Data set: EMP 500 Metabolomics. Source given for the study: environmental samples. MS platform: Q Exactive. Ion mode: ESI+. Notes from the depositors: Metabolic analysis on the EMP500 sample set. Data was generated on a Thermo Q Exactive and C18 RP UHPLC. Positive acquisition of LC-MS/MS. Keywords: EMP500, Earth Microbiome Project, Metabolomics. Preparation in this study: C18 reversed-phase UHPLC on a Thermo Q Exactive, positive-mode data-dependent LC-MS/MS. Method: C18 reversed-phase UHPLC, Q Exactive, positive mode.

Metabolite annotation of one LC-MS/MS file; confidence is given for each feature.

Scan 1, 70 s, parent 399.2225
57.0702 (2), 63.0717 (1), 73.0287 (96, C3H5O2+), 85.1013 (2), 87.0442 (8, C4H7O2+), 89.0598 (100, C4H9O2+), 90.0629 (2), 92.0996 (1), 101.0597 (2), 107.0694 (2), 111.0440 (2), 117.0552 (2), 129.0546 (3), 133.0859 (51, C6H13O3+), 147.0648 (2), 167.0704 (6, C9H11O3+), 177.1124 (11, C8H17O4+), 191.1424 (2), 239.1487 (2), 243.0475 (2), 327.2001 (6, C14H31O8+ (loss of C3H4O2)), 360.6912 (1)
Interpretation: C17H35O10+; most likely C17H34O10 as [M+H]+. No structure assigned. Confidence 0.93.
Candidates for C17H34O10 [M+H]+, with the chance of each: 17% O=COCCOCCOCCOCCOCCOCCOCCOCCO (in silico) | 15% O=C(O)CCOCCOCCOCCOCCOCCOCCOCCO | 68% something else

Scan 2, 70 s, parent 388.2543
58.9014 (1), 87.0442 (5, C4H7O2+), 89.0598 (100, C4H9O2+), 133.0860 (58, C6H13O3+), 177.1121 (18, C8H17O4+), 205.8455 (2), 371.2283 (18, C16H35O9+ (loss of NH3))
Interpretation: C16H34O9, seen as [M+NH4]+; assigned to Octaethylene glycol, OCCOCCOCCOCCOCCOCCOCCOCCO. Confidence 0.90.
Candidates for C16H34O9 [M+NH4]+, with the chance of each: 90% Octaethylene glycol, OCCOCCOCCOCCOCCOCCOCCOCCO | 10% something else

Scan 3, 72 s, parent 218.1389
59.0497 (3), 81.0701 (3), 87.0442 (31, C4H7O2+ (loss of C6H13NO2)), 93.0701 (5, C7H9+ (loss of C3H11NO4)), 95.0493 (4), 95.0854 (5, C7H11+ (loss of C3H9NO4)), 97.0650 (3), 99.0441 (32, C5H7O2+ (loss of C5H13NO2)), 101.0597 (3), 107.0857 (3), 109.0647 (3), 109.1011 (3), 111.0805 (4), 119.0855 (6, C9H11+ (loss of CH9NO4)), 121.0648 (4), 123.0804 (12, C8H11O+ (loss of C2H9NO3)), 125.0596 (10, C7H9O2+ (loss of C3H11NO2)), 126.0916 (6), 127.0755 (7, C7H11O2+ (loss of C3H9NO2)), 135.0803 (7, C9H11O+ (loss of CH9NO3)), 137.0965 (7, C9H13O+ (loss of CH7NO3)), 141.0908 (5, C8H13O2+ (loss of C2H7NO2)), 147.0804 (3), 154.1229 (5, C9H16NO+ (loss of CH2O2 + H2O)), 155.0702 (3), 155.1066 (15, C9H15O2+ (loss of CH5NO2)), 165.0912 (24, C10H13O2+ (loss of 2 H2O + NH3)), 169.0859 (2), 172.1333 (5, C9H18NO2+ (loss of CH2O2)), 172.9408 (7), 181.0859 (4), 183.1017 (100, C10H15O3+ (loss of H2O + NH3)), 184.1052 (5), 190.9523 (6), 194.9444 (5), 200.1281 (5, C10H18NO3+ (loss of H2O))
Interpretation: The ion is C10H20NO4+. Confidence 1.00.

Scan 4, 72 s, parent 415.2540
73.0288 (6), 87.0441 (6, C4H7O2+), 89.0598 (100, C4H9O2+), 90.0632 (1), 107.0705 (2, C4H11O3+), 133.0860 (54, C6H13O3+), 177.1122 (12, C8H17O4+), 257.0327 (2), 281.0331 (1), 313.0218 (2), 371.2273 (2, C16H35O9+ (loss of C2H4O))
Interpretation: [M+H]+ of C18H38O10. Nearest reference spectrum Nonaethylene glycol, OCCOCCOCCOCCOCCOCCOCCOCCOCCO; the fit is partial, so an isomer is as likely.

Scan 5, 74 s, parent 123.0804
55.0184 (1), 55.0547 (2), 56.0500 (4), 56.9653 (28), 57.0341 (1), 61.0076 (1), 67.0546 (15, C5H7+ (loss of C3H4O)), 69.0338 (1), 70.0129 (15), 79.0181 (100, C5H3O+ (loss of C3H8)), 79.0544 (6, C6H7+ (loss of C2H4O)), 81.0338 (2), 81.0700 (8, C6H9+ (loss of C2H2O)), 82.0653 (2), 88.0232 (55), 93.0698 (4, C7H9+ (loss of CH2O)), 95.0491 (6, C6H7O+ (loss of C2H4)), 95.0856 (18, C7H11+ (loss of CO)), 97.0283 (3), 100.0244 (2), 104.0706 (4), 105.0694 (2), 107.0856 (6), 109.0285 (5), 123.0804 (31, C8H11O+ precursor)
Interpretation: C8H11O+; most likely C8H10O as [M+H]+. No structure assigned. Confidence 0.97.

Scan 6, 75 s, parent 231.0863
72.0810 (9), 81.0704 (7, C6H9+ (loss of C4H6O6)), 85.0287 (6, C4H5O2+ (loss of C6H10O4)), 85.0648 (12, C5H9O+ (loss of C5H6O5)), 93.0699 (23, C7H9+ (loss of C3H6O6)), 95.0490 (9, C6H7O+ (loss of C4H8O5)), 95.0856 (13, C7H11+ (loss of C3H4O6)), 97.0648 (10, C6H9O+ (loss of C4H6O5)), 99.0440 (9, C5H7O2+ (loss of C5H8O4)), 107.0491 (9, C7H7O+ (loss of C3H8O5)), 107.0860 (6, C8H11+ (loss of C2H4O6)), 109.0648 (17, C7H9O+ (loss of C3H6O5)), 111.0804 (20, C7H11O+ (loss of C3H4O5)), 121.0648 (32, C8H9O+ (loss of C2H6O5)), 121.1016 (6), 123.0805 (9, C8H11O+ (loss of C2H4O5)), 125.0600 (7, C7H9O2+ (loss of C3H6O4)), 125.0966 (8, C8H13O+ (loss of C2H2O5)), 126.0554 (3), 127.0758 (3), 139.0753 (24, C8H11O2+ (loss of C2H4O4)), 149.0598 (16, C9H9O2+ (loss of CH6O4)), 151.0758 (5, C9H11O2+ (loss of CH4O4)), 153.0547 (5, C8H9O3+ (loss of C2H6O3)), 153.0916 (6, C9H13O2+ (loss of CH2O4)), 155.0714 (5), 167.0704 (100, C9H11O3+ (loss of CH2O2 + H2O)), 167.1069 (13), 168.0739 (10), 169.0868 (5, C9H13O3+ (loss of CH2O3)), 185.0812 (15, C9H13O4+ (loss of CH2O2)), 195.0660 (8, C10H11O4+ (loss of 2 H2O)), 212.0921 (5), 212.1278 (5), 213.0763 (23, C10H13O5+ (loss of H2O)), 231.0854 (7, C10H15O6+ precursor)
Interpretation: C10H15O6+; most likely C10H14O6 as [M+H]+. No structure assigned. Confidence 0.79.

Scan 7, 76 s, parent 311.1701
70.0656 (6), 73.0287 (80, C3H5O2+), 73.0651 (2), 87.0443 (2), 89.0598 (100, C4H9O2+), 97.0649 (1), 103.0394 (1), 107.0702 (1), 112.0874 (2), 117.0548 (2), 125.0957 (1), 133.0860 (45, C6H13O3+ (loss of C7H14O5)), 134.0893 (1), 151.0967 (2), 152.0711 (1), 165.1173 (1), 173.0213 (1), 177.1133 (9), 180.1026 (2), 181.0495 (1), 195.1221 (1), 239.1485 (9, C10H23O6+ (loss of C3H4O2)), 283.1732 (9), 288.9254 (1), 293.1501 (2)
Interpretation: C13H27O8+; most likely C13H26O8 as [M+H]+. No structure assigned. Confidence 0.98.
Candidates for C13H26O8 [M+H]+, with the chance of each: 58% O=COCCOCCOCCOCCOCCOCCO | 3% O=C(O)CCOCCOCCOCCOCCOCCO | 39% something else

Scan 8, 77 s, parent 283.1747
73.0287 (5), 87.0442 (5, C4H7O2+ (loss of C8H20O5)), 89.0598 (100, C4H9O2+ (loss of C8H18O5)), 90.0630 (1), 107.0704 (3), 133.0860 (42, C6H13O3+ (loss of C6H14O4)), 151.0969 (2, C6H15O4+ (loss of C6H12O3)), 177.1122 (8, C8H17O4+ (loss of C4H10O3)), 195.1229 (2, C8H19O5+ (loss of C4H8O2)), 239.1489 (7, C10H23O6+ (loss of C2H4O)), 283.1734 (3, C12H27O7+ precursor)
Interpretation: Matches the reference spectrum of Hexaethylene glycol. Formula C12H26O7, ion [M+H]+, structure OCCOCCOCCOCCOCCOCCO.

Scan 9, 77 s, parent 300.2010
87.0440 (2), 89.0597 (100, C4H9O2+), 90.0630 (2), 107.0703 (2), 133.0859 (53, C6H13O3+ (loss of C6H17NO4)), 134.0894 (1), 151.0965 (1), 177.1122 (15), 183.1017 (1), 195.1228 (3), 239.1487 (3), 283.1747 (35, C12H27O7+ (loss of NH3)), 284.1777 (2)
Interpretation: C12H26O7, seen as [M+NH4]+; assigned to Hexaethylene glycol, OCCOCCOCCOCCOCCOCCO. Likely class: Organooxygen compounds. Confidence 0.95.
Candidates for C12H26O7 [M+NH4]+, with the chance of each: 95% Hexaethylene glycol, OCCOCCOCCOCCOCCOCCO | 5% something else

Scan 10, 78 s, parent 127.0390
53.0390 (1), 69.0338 (5, C4H5O+ (loss of C2H2O2)), 71.0494 (1), 81.0336 (36, C5H5O+ (loss of CH2O2)), 81.0700 (1), 82.0370 (1), 84.9598 (5), 97.0284 (1), 99.0441 (2), 109.0285 (100, C6H5O2+ (loss of H2O)), 110.0318 (4), 127.0390 (12, C6H7O3+ precursor)
Interpretation: The ion is C6H7O3+. Confidence 1.00.

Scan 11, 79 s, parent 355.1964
70.0656 (1), 73.0287 (86, C3H5O2+), 74.0969 (1), 87.0442 (4), 89.0598 (100, C4H9O2+), 90.0634 (1), 107.0705 (2), 110.0710 (1), 133.0860 (55, C6H13O3+), 177.1122 (9, C8H17O4+ (loss of C7H14O5)), 205.1074 (1), 208.0974 (1), 283.1752 (8, C12H27O7+ (loss of C3H4O2)), 327.2015 (2), 339.3659 (1)
Interpretation: C15H31O9+; most likely C15H30O9 as [M+H]+. No structure assigned. Confidence 0.98.
Candidates for C15H30O9 [M+H]+, with the chance of each: 22% O=COCCOCCOCCOCCOCCOCCOCCO (in silico) | 78% something else

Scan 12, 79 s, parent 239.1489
70.0654 (2), 73.0287 (8, C3H5O2+ (loss of C7H18O4)), 87.0442 (2), 89.0598 (100, C4H9O2+ (loss of C6H14O4)), 90.0633 (2), 95.0491 (1), 99.0440 (1), 107.0704 (3), 109.0648 (1), 111.0804 (1), 112.0869 (2), 133.0860 (38, C6H13O3+ (loss of C4H10O3)), 151.0757 (1), 151.0962 (3), 163.0749 (1), 175.0757 (1), 177.1122 (4, C8H17O4+ (loss of C2H6O2)), 179.0704 (2), 193.0865 (1), 195.1228 (11, C8H19O5+ (loss of C2H4O)), 221.0803 (2), 239.1488 (6, C10H23O6+ precursor)
Interpretation: The ion is C10H23O6+. May be an in-source fragment. Confidence 1.00.

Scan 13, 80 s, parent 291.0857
95.0489 (2, C6H7O+ (loss of C9H8O5)), 119.0493 (3, C8H7O+ (loss of C7H8O5)), 123.0441 (52, C7H7O2+ (loss of C8H8O4)), 124.0475 (3), 139.0390 (100, C7H7O3+ (loss of C8H8O3)), 140.0422 (4), 147.0441 (17, C9H7O2+ (loss of C6H8O4)), 151.0393 (3, C8H7O3+ (loss of C7H8O3)), 161.0599 (4, C10H9O2+ (loss of C5H6O4)), 163.0392 (1, C9H7O3+ (loss of C6H8O3)), 165.0548 (16, C9H9O3+ (loss of C6H6O3)), 166.0581 (1), 169.0500 (2, C8H9O4+ (loss of C7H6O2)), 179.0702 (3, C10H11O3+ (loss of C5H4O3)), 181.0494 (2, C9H9O4+ (loss of C6H6O2)), 189.0546 (2, C11H9O3+ (loss of C4H6O3)), 207.0653 (9, C11H11O4+ (loss of C4H4O2)), 273.0750 (1), 291.0855 (4, C15H15O6+ precursor)
Interpretation: [M+H]+ of epicatechin (C15H14O6); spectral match. c12c(O)cc(O)cc1OC(c1ccc(O)c(O)c1)C(O)C2 The isomer 3`,4,4`,5,7-Pentahydroxyflavan (Oc1cc(O)c2c(c1)OC(c1ccc(O)c(O)c1)CC2O) fits about as well.

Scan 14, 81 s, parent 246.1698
56.9654 (9), 83.0493 (7, C5H7O+ (loss of C7H17NO3)), 84.9599 (11), 86.0965 (46), 93.0699 (9, C7H9+ (loss of C5H15NO4)), 95.0857 (10, C7H11+ (loss of C5H13NO4)), 97.0648 (4, C6H9O+ (loss of C6H15NO3)), 98.9754 (8), 99.0443 (8, C5H7O2+ (loss of C7H17NO2)), 100.0758 (9), 101.0597 (4, C5H9O2+ (loss of C7H15NO2)), 109.0648 (9, C7H9O+ (loss of C5H15NO3)), 123.0804 (9, C8H11O+ (loss of C4H13NO3)), 125.0599 (11, C7H9O2+ (loss of C5H15NO2)), 137.0598 (4), 137.0965 (12, C9H13O+ (loss of C3H11NO3)), 147.0804 (9, C10H11O+ (loss of C2H13NO3)), 150.9915 (12), 151.0756 (17, C9H11O2+ (loss of C3H13NO2)), 156.0810 (18), 158.9966 (12), 165.0912 (40, C10H13O2+ (loss of C2H11NO2)), 169.0865 (7, C9H13O3+ (loss of C3H11NO)), 170.9963 (7), 173.0485 (8), 177.0072 (15), 183.1016 (100, C10H15O3+ (loss of C2H9NO)), 184.0605 (7), 191.0592 (13), 193.0863 (13), 201.0074 (9), 211.0967 (13), 219.0180 (14), 228.1243 (4), 230.0813 (10), 246.1692 (18, C12H24NO4+ precursor)
Interpretation: The ion is C12H24NO4+. Confidence 0.99.

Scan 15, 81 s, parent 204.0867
60.0448 (100, C2H6NO+ (loss of C6H8O4)), 61.0482 (2), 68.0498 (5, C4H6N+ (loss of C4H8O5)), 73.0287 (3), 81.0701 (3), 83.0494 (2), 84.0445 (8, C4H6NO+ (loss of C4H8O4)), 85.0285 (9, C4H5O2+ (loss of C4H9NO3)), 95.0855 (5, C7H11+ (loss of CH3NO5)), 96.0444 (20, C5H6NO+ (loss of C3H8O4)), 97.0285 (16, C5H5O2+ (loss of C3H9NO3)), 97.0648 (2), 98.0599 (2), 99.0445 (3), 105.0700 (2), 107.0856 (1), 109.0285 (2), 110.0600 (5, C6H8NO+ (loss of C2H6O4)), 114.0551 (24, C5H8NO2+ (loss of C3H6O3)), 117.0548 (2), 123.0805 (13), 126.0550 (14, C6H8NO2+ (loss of C2H6O3)), 127.0391 (3), 138.0550 (6, C7H8NO2+ (loss of CH6O3)), 139.9819 (2), 141.0912 (3), 144.0657 (2), 145.0496 (5, C6H9O4+ (loss of C2H5NO)), 151.0754 (8), 156.0656 (3), 163.9404 (2), 168.0656 (7, C8H10NO3+ (loss of 2 H2O)), 169.0863 (5), 186.0761 (4), 187.0969 (3), 204.0867 (35, C8H14NO5+ precursor)
Interpretation: The ion is C8H14NO5+. Confidence 1.00.

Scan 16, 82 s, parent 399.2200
50.9604 (1), 54.9220 (1), 57.0705 (2), 65.0956 (1), 70.0656 (2), 71.0860 (3), 73.0287 (100, C3H5O2+), 83.0491 (2), 85.1015 (3), 87.0437 (5, C4H7O2+), 89.0598 (97, C4H9O2+), 101.0599 (3), 107.0707 (3), 110.0714 (10), 111.0440 (1), 117.0550 (2), 127.0388 (2), 129.0548 (3), 133.0860 (52, C6H13O3+), 139.0766 (1), 140.9270 (1), 151.8071 (2), 156.0776 (3), 167.0704 (18, C9H11O3+), 168.0751 (2), 177.1124 (7, C8H17O4+)
Interpretation: C17H35O10+; most likely C17H34O10 as [M+H]+. No structure assigned. Confidence 0.92.
Candidates for C17H34O10 [M+H]+, with the chance of each: 17% O=COCCOCCOCCOCCOCCOCCOCCOCCO (in silico) | 15% O=C(O)CCOCCOCCOCCOCCOCCOCCOCCO | 68% something else

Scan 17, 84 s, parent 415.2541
73.0287 (8), 84.0811 (1), 87.0441 (8, C4H7O2+), 89.0598 (100, C4H9O2+), 110.0714 (1), 131.0704 (1, C6H11O3+), 133.0860 (57, C6H13O3+), 134.0889 (1), 177.1124 (13, C8H17O4+), 371.2281 (3, C16H35O9+ (loss of C2H4O))
Interpretation: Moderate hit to Nonaethylene glycol, OCCOCCOCCOCCOCCOCCOCCOCCOCCO; C18H38O10 as [M+H]+. The formula is firmer than the structure.

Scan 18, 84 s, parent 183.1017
55.0547 (4, C4H7+ (loss of C6H8O3)), 67.0546 (5, C5H7+ (loss of C5H8O3)), 71.0495 (13, C4H7O+ (loss of C6H8O2)), 79.0544 (4), 81.0700 (14, C6H9+ (loss of C4H6O3)), 83.0493 (5, C5H7O+ (loss of C5H8O2)), 85.0648 (4, C5H9O+ (loss of C5H6O2)), 93.0699 (33, C7H9+ (loss of C3H6O3)), 95.0491 (6, C6H7O+ (loss of C4H8O2)), 95.0855 (32, C7H11+ (loss of C3H4O3)), 97.0648 (35, C6H9O+ (loss of C4H6O2)), 99.0441 (71, C5H7O2+ (loss of C5H8O)), 101.0597 (5, C5H9O2+ (loss of C5H6O)), 105.0699 (4), 109.0648 (5, C7H9O+ (loss of C3H6O2)), 109.1012 (16, C8H13+ (loss of C2H2O3)), 113.0598 (4, C6H9O2+ (loss of C4H6O)), 113.9637 (23), 119.0856 (19, C9H11+ (loss of CH2O2 + H2O)), 123.0804 (54, C8H11O+ (loss of C2H4O2)), 125.0597 (100, C7H9O2+ (loss of C3H6O)), 126.0630 (4), 127.0753 (16, C7H11O2+ (loss of C3H4O)), 131.9744 (8), 133.0284 (24), 137.0599 (9, C8H9O2+ (loss of C2H6O)), 137.0961 (57, C9H13O+ (loss of CH2O2)), 141.0910 (11, C8H13O2+ (loss of C2H2O)), 141.9587 (5), 147.0805 (21, C10H11O+ (loss of 2 H2O)), 155.1067 (26, C9H15O2+ (loss of CO)), 159.9694 (5), 165.0547 (7), 165.0911 (67, C10H13O2+ (loss of H2O)), 166.0969 (4), 183.1016 (44, C10H15O3+ precursor)
Interpretation: The ion is C10H15O3+. Confidence 1.00.
